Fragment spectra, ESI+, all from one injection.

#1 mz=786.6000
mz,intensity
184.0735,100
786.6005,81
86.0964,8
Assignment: Ion formula C44H85NO8P+; adduct and structure open. Likely class: Glycerophospholipids.
Peak formulas, by exact mass: 86.0964 C5H12N+; 184.0735 C5H15NO4P+; 786.6005 C44H85NO8P+ precursor

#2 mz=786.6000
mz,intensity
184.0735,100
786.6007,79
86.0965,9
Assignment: Ion formula C44H85NO8P+; adduct and structure open. Likely class: Glycerophospholipids.
Peak formulas, by exact mass: 86.0965 C5H12N+; 184.0735 C5H15NO4P+; 786.6007 C44H85NO8P+ precursor

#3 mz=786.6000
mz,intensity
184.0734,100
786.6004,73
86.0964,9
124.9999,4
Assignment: Ion formula C44H85NO8P+; adduct and structure open.
Peak formulas, by exact mass: 86.0964 C5H12N+; 124.9999 C2H6O4P+; 184.0734 C5H15NO4P+; 786.6004 C44H85NO8P+ precursor

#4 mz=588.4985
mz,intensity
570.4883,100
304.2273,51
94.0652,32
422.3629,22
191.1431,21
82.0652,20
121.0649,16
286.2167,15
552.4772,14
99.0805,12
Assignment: Not annotated.

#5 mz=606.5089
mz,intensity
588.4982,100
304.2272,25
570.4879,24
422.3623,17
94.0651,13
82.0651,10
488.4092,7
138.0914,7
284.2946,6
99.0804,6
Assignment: Best ion formula, uncertain: C37H68NO5+.
Peak formulas, by exact mass: 82.0651 C5H8N+; 94.0651 C6H8N+; 99.0804 C6H11O+; 138.0914 C8H12NO+; 284.2946 C18H38NO+; 304.2272 C19H30NO2+; 422.3623 C26H48NO3+; 488.4092 C31H54NO3+; 570.4879 C37H64NO3+; 588.4982 C37H66NO4+

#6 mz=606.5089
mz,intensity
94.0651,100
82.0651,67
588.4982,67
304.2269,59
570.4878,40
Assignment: Best ion formula, uncertain: C37H68NO5+.
Peak formulas, by exact mass: 82.0651 C5H8N+; 94.0651 C6H8N+; 304.2269 C19H30NO2+; 570.4878 C37H64NO3+; 588.4982 C37H66NO4+

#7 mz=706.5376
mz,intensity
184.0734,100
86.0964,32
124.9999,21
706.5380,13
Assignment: [M+H]+ of PC 30:0, C38H76NO8P (rule-based lipid annotation).
Peak formulas, by exact mass: 86.0964 C5H12N+; 124.9999 C2H6O4P+; 184.0734 C5H15NO4P+; 706.5380 C38H77NO8P+ precursor

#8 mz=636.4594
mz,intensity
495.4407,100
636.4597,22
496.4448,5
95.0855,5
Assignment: phosphatidylethanolamine; PE 28:0; C33H66NO8P; [M+H]+. Only the total of carbons and double bonds is known.
Peak formulas, by exact mass: 95.0855 C7H11+; 495.4407 C31H59O4+; 636.4597 C33H67NO8P+ precursor

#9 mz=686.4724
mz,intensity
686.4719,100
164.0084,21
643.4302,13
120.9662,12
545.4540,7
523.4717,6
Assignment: Ion C35H70NNaO8P+, likely [M+Na]+ of C35H70NO8P; structure open. Likely class: Glycerophospholipids.
Peak formulas, by exact mass: 164.0084 C2H8NNaO4P+; 523.4717 C33H63O4+; 545.4540 C33H62NaO4+; 643.4302 C33H65NaO8P+; 686.4719 C35H70NNaO8P+ precursor

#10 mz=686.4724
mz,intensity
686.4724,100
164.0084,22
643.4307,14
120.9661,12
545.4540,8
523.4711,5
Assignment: Ion C35H70NNaO8P+, likely [M+Na]+ of C35H70NO8P; structure open.
Peak formulas, by exact mass: 164.0084 C2H8NNaO4P+; 545.4540 C33H62NaO4+; 643.4307 C33H65NaO8P+; 686.4724 C35H70NNaO8P+ precursor

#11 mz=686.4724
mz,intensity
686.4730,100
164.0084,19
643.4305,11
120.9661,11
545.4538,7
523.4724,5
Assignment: Ion C35H70NNaO8P+, likely [M+Na]+ of C35H70NO8P; structure open.
Peak formulas, by exact mass: 164.0084 C2H8NNaO4P+; 523.4724 C33H63O4+; 545.4538 C33H62NaO4+; 643.4305 C33H65NaO8P+; 686.4730 C35H70NNaO8P+ precursor

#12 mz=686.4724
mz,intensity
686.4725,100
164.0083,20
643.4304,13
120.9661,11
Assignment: Ion C35H70NNaO8P+, likely [M+Na]+ of C35H70NO8P; structure open. Likely class: Glycerophospholipids.
Peak formulas, by exact mass: 164.0083 C2H8NNaO4P+; 643.4304 C33H65NaO8P+; 686.4725 C35H70NNaO8P+ precursor

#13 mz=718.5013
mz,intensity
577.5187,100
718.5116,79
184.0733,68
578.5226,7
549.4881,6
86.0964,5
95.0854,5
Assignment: Ion C38H73NO9P+, likely [M+H-H2O]+ of C38H74NO10P; structure open.
Peak formulas, by exact mass: 86.0964 C5H12N+; 95.0854 C7H11+; 184.0733 C5H15NO4P+; 549.4881 C35H65O4+; 577.5187 C37H69O4+

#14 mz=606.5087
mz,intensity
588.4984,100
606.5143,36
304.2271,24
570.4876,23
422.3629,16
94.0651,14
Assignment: Best ion formula, uncertain: C37H68NO5+.
Peak formulas, by exact mass: 94.0651 C6H8N+; 304.2271 C19H30NO2+; 422.3629 C26H48NO3+; 570.4876 C37H64NO3+; 588.4984 C37H66NO4+; 606.5143 C37H68NO5+ precursor

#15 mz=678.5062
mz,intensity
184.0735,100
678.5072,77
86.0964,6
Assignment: Ion C36H73NO8P+, likely [M+H]+ of C36H72NO8P; structure open. Likely class: Glycerophospholipids.
Peak formulas, by exact mass: 86.0964 C5H12N+; 184.0735 C5H15NO4P+; 678.5072 C36H73NO8P+ precursor

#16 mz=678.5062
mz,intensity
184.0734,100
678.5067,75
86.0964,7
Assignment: Ion C36H73NO8P+, likely [M+H]+ of C36H72NO8P; structure open. Likely class: Glycerophospholipids.
Peak formulas, by exact mass: 86.0964 C5H12N+; 184.0734 C5H15NO4P+; 678.5067 C36H73NO8P+ precursor

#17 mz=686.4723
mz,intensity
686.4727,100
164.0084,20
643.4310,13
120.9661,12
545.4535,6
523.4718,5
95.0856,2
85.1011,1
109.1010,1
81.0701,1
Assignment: Ion C35H70NNaO8P+, likely [M+Na]+ of C35H70NO8P; structure open. Likely class: Glycerophospholipids.
Peak formulas, by exact mass: 81.0701 C6H9+; 85.1011 C6H13+; 95.0856 C7H11+; 109.1010 C8H13+; 164.0084 C2H8NNaO4P+; 523.4718 C33H63O4+; 545.4535 C33H62NaO4+; 643.4310 C33H65NaO8P+; 686.4727 C35H70NNaO8P+ precursor

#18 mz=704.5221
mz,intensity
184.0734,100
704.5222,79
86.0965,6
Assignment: Ion C38H75NO8P+, likely [M+H]+ of C38H74NO8P; structure open. Likely class: Glycerophospholipids.
Peak formulas, by exact mass: 86.0965 C5H12N+; 184.0734 C5H15NO4P+; 704.5222 C38H75NO8P+ precursor

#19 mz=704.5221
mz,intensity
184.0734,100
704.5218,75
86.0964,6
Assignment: Lipid PC 30:1 (C38H74NO8P, [M+H]+); chains and positions are not fixed.
Peak formulas, by exact mass: 86.0964 C5H12N+; 184.0734 C5H15NO4P+; 704.5218 C38H75NO8P+ precursor

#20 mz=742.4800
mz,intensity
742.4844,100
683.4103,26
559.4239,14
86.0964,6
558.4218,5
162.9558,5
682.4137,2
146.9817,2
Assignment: No annotation.

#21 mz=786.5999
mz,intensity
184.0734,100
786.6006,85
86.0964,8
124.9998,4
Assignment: Ion formula C44H85NO8P+; adduct and structure open. Likely class: Glycerophospholipids.
Peak formulas, by exact mass: 86.0964 C5H12N+; 124.9998 C2H6O4P+; 184.0734 C5H15NO4P+; 786.6006 C44H85NO8P+ precursor

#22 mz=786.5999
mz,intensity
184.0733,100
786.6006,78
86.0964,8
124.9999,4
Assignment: Ion formula C44H85NO8P+; adduct and structure open. Likely class: Glycerophospholipids.
Peak formulas, by exact mass: 86.0964 C5H12N+; 124.9999 C2H6O4P+; 184.0733 C5H15NO4P+; 786.6006 C44H85NO8P+ precursor

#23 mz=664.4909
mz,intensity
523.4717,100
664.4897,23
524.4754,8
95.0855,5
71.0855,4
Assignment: Lipid: PE 30:0 (C35H70NO8P, [M+H]+). Sum composition; the individual chains are not resolved.
Peak formulas, by exact mass: 71.0855 C5H11+; 95.0855 C7H11+; 523.4717 C33H63O4+; 664.4897 C35H71NO8P+ precursor

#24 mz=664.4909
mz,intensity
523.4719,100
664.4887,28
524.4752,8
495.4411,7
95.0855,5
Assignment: Ion formula C35H71NO8P+; adduct and structure open. Likely class: Glycerophospholipids.
Peak formulas, by exact mass: 95.0855 C7H11+; 495.4411 C31H59O4+; 523.4719 C33H63O4+; 664.4887 C35H71NO8P+ precursor

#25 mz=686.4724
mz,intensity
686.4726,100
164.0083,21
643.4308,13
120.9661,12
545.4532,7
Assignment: Ion C35H70NNaO8P+, likely [M+Na]+ of C35H70NO8P; structure open. Likely class: Glycerophospholipids.
Peak formulas, by exact mass: 164.0083 C2H8NNaO4P+; 545.4532 C33H62NaO4+; 643.4308 C33H65NaO8P+; 686.4726 C35H70NNaO8P+ precursor

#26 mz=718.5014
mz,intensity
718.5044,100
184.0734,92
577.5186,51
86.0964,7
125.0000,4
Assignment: Ion C38H73NO9P+, likely [M+H-H2O]+ of C38H74NO10P; structure open. Likely class: Glycerophospholipids.
Peak formulas, by exact mass: 86.0964 C5H12N+; 125.0000 C2H6O4P+; 184.0734 C5H15NO4P+; 577.5186 C37H69O4+; 718.5044 C38H73NO9P+ precursor

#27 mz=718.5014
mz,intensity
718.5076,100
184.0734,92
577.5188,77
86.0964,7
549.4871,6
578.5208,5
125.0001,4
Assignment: Unknown.

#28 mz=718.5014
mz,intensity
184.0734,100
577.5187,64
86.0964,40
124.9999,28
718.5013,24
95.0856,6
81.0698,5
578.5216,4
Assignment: Ion C38H73NO9P+, likely [M+H-H2O]+ of C38H74NO10P; structure open. Likely class: Glycerophospholipids.
Peak formulas, by exact mass: 81.0698 C6H9+; 86.0964 C5H12N+; 95.0856 C7H11+; 124.9999 C2H6O4P+; 184.0734 C5H15NO4P+; 577.5187 C37H69O4+; 718.5013 C38H73NO9P+ precursor

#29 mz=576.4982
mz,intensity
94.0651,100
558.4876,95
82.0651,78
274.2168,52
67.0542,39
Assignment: No confident match or formula.

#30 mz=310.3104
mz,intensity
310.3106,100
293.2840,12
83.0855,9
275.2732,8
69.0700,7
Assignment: Ion formula C20H40NO+; adduct and structure open.
Peak formulas, by exact mass: 69.0700 C5H9+; 83.0855 C6H11+; 275.2732 C20H35+; 293.2840 C20H37O+; 310.3106 C20H40NO+ precursor

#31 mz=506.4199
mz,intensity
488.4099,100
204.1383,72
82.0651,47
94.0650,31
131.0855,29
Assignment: Best ion formula, uncertain: C31H56NO4+.
Peak formulas, by exact mass: 82.0651 C5H8N+; 94.0650 C6H8N+; 131.0855 C10H11+; 204.1383 C13H18NO+; 488.4099 C31H54NO3+

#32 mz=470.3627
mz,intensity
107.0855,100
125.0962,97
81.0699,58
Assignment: Ion formula C30H48NO3+; adduct and structure open.
Peak formulas, by exact mass: 81.0699 C6H9+; 107.0855 C8H11+; 125.0962 C8H13O+

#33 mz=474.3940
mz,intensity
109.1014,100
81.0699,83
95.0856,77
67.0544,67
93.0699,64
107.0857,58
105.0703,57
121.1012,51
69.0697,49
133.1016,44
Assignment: Ion formula C30H52NO3+; adduct and structure open.
Peak formulas, by exact mass: 67.0544 C5H7+; 69.0697 C5H9+; 81.0699 C6H9+; 93.0699 C7H9+; 95.0856 C7H11+; 105.0703 C8H9+; 107.0857 C8H11+; 109.1014 C8H13+; 121.1012 C9H13+; 133.1016 C10H13+

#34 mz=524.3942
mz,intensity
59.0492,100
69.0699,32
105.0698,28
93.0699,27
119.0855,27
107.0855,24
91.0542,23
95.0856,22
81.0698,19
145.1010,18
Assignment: Ion formula C30H54NO6+; adduct and structure open.
Peak formulas, by exact mass: 59.0492 C3H7O+; 69.0699 C5H9+; 81.0698 C6H9+; 91.0542 C7H7+; 93.0699 C7H9+; 95.0856 C7H11+; 105.0698 C8H9+; 107.0855 C8H11+; 119.0855 C9H11+; 145.1010 C11H13+

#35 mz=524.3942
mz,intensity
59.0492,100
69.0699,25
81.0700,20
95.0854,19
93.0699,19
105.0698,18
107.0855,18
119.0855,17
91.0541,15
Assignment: Ion formula C30H54NO6+; adduct and structure open.
Peak formulas, by exact mass: 59.0492 C3H7O+; 69.0699 C5H9+; 81.0700 C6H9+; 91.0541 C7H7+; 93.0699 C7H9+; 95.0854 C7H11+; 105.0698 C8H9+; 107.0855 C8H11+; 119.0855 C9H11+

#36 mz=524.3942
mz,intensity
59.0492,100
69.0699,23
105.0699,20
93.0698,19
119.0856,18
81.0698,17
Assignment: Ion formula C30H54NO6+; adduct and structure open.
Peak formulas, by exact mass: 59.0492 C3H7O+; 69.0699 C5H9+; 81.0698 C6H9+; 93.0698 C7H9+; 105.0699 C8H9+; 119.0856 C9H11+

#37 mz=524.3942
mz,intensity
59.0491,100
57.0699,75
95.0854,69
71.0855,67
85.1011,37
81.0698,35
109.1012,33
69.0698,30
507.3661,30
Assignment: Best ion formula, uncertain: C30H54NO6+.
Peak formulas, by exact mass: 57.0699 C4H9+; 59.0491 C3H7O+; 69.0698 C5H9+; 71.0855 C5H11+; 81.0698 C6H9+; 85.1011 C6H13+; 95.0854 C7H11+; 109.1012 C8H13+

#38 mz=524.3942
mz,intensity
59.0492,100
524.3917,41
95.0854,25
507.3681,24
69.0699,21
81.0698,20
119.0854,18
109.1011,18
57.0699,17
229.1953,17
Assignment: Ion formula C30H54NO6+; adduct and structure open.
Peak formulas, by exact mass: 57.0699 C4H9+; 59.0492 C3H7O+; 69.0699 C5H9+; 81.0698 C6H9+; 95.0854 C7H11+; 109.1011 C8H13+; 119.0854 C9H11+; 229.1953 C17H25+; 507.3681 C30H51O6+; 524.3917 C30H54NO6+ precursor
